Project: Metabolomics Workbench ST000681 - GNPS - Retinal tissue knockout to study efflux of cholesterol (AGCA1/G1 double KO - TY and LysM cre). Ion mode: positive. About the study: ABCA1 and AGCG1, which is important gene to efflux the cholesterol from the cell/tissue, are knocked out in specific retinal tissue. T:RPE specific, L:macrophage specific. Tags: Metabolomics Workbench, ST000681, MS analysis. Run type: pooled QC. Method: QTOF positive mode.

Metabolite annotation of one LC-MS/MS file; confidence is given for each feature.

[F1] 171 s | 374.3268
(235.1667 | 5) (265.2539 | 5) [C18H33O+ loss of C3H11NO3] (273.1675 | 12) (292.9885 | 4) (298.2732 | 17) [C18H36NO2+ loss of C3H8O2] (339.2874 | 8) [C21H39O3+ loss of H2O + NH3] (341.0895 | 8) (357.2997 | 8) [C21H41O4+ loss of NH3] (358.2952 | 100) [C20H40NO4+ loss of CH4] (358.3697 | 31)
Assignment: Composition C21H44NO4+; not identified further. Likely class: Glycerolipids.

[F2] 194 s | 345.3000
(57.0728 | 5) (253.2525 | 26) [C17H33O+ loss of C3H8O3] (271.2632 | 6) [C17H35O2+ loss of C3H6O2] (327.2892 | 100) [C20H39O3+ loss of H2O] (328.0844 | 6) (345.3004 | 26) [precursor]
Assignment: Composition C20H41O4+; not identified further. Likely class: Glycerolipids.

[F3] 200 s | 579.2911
(149.0232 | 100) [C8H5O3+] (167.0333 | 6) [C8H7O4+] (279.1585 | 4) (301.1415 | 16) (391.2839 | 18)
Assignment: Composition C32H44NaO8+; not identified further. Likely class: Benzene and substituted derivatives.
Structure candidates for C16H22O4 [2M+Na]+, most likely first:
  Dibutyl phthalate, CCCCOC(=O)c1ccccc1C(=O)OCCCC 30%
  Octyl hydrogen phthalate, CCCCCCCCOC(=O)c1ccccc1C(=O)O 10%
  MEHP, CCCCC(CC)COC(=O)c1ccccc1C(=O)O 10%
  Diisobutyl phthalate, CC(C)COC(=O)c1ccccc1C(=O)OCC(C)C 9%
  Dibutyl terephthalate, CCCCOC(=O)c1ccc(C(=O)OCCCC)cc1 8%
  something else 33%

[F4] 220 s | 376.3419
(57.0725 | 6) (256.2625 | 7) [C16H34NO+ loss of C5H12O3] (267.2677 | 25) [C18H35O+ loss of C3H11NO3] (285.2833 | 10) (312.3247 | 49) [C20H42NO+ loss of CH2O2 + H2O] (341.3040 | 100) [C21H41O3+ loss of H2O + NH3] (342.0979 | 5) (359.2055 | 14) (359.3163 | 58) [C21H43O4+ loss of NH3] (359.3705 | 13) (376.3467 | 11)
Assignment: Composition C21H46NO4+; not identified further.

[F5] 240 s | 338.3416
(57.0714 | 2) (59.0618 | 12) (60.0819 | 3) [C3H10N+] (69.0706 | 3) [C5H9+] (97.1004 | 2) [C7H13+] (101.0598 | 3) (121.1008 | 2) [C9H13+] (135.1162 | 4) [C10H15+] (149.1313 | 4) [C11H17+ loss of C11H27NO] (163.1473 | 2) [C12H19+ loss of C10H25NO] (256.2625 | 2) [C16H34NO+ loss of C6H10] (303.3040 | 7) [C22H39+ loss of H2O + NH3] (321.3148 | 12) [C22H41O+ loss of NH3] (338.3417 | 100) [precursor]
Assignment: Ion C22H44NO+, likely [M+H]+ of C22H43NO; structure open. Likely class: Fatty Acyls.

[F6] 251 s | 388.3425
(101.0596 | 4) [C5H9O2+] (111.0447 | 8) [C6H7O2+] (129.0540 | 43) [C6H9O3+] (147.0642 | 33) [C6H11O4+] (241.1793 | 18) (259.1896 | 31) [C14H27O4+ loss of C8H19N] (338.3397 | 9) (350.3427 | 16) (371.2185 | 6) (371.3160 | 100) [C22H43O4+ loss of NH3] (388.3461 | 9) [precursor]
Assignment: Composition C22H46NO4+; not identified further. Likely class: Fatty Acyls.

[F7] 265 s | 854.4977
(149.0240 | 7) [C8H5O3+] (279.1604 | 6) [C16H23O4+] (385.2762 | 8) (391.2853 | 68) [C24H39O4+] (478.3904 | 19) [C29H52NO4+] (484.3421 | 7) (669.4915 | 93) (798.5262 | 18) (798.5913 | 5) (854.4966 | 100) [precursor]
Assignment: [M+H]+ of PS 42:11, C48H72NO10P (rule-based lipid annotation). Only the total of carbons and double bonds is known.

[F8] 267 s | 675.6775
(303.3046 | 5) [C22H39+] (321.3155 | 10) [C22H41O+] (338.3416 | 100) [C22H44NO+] (675.6771 | 43) [precursor]
Assignment: Composition C44H87N2O2+; not identified further. Likely class: Fatty Acyls.
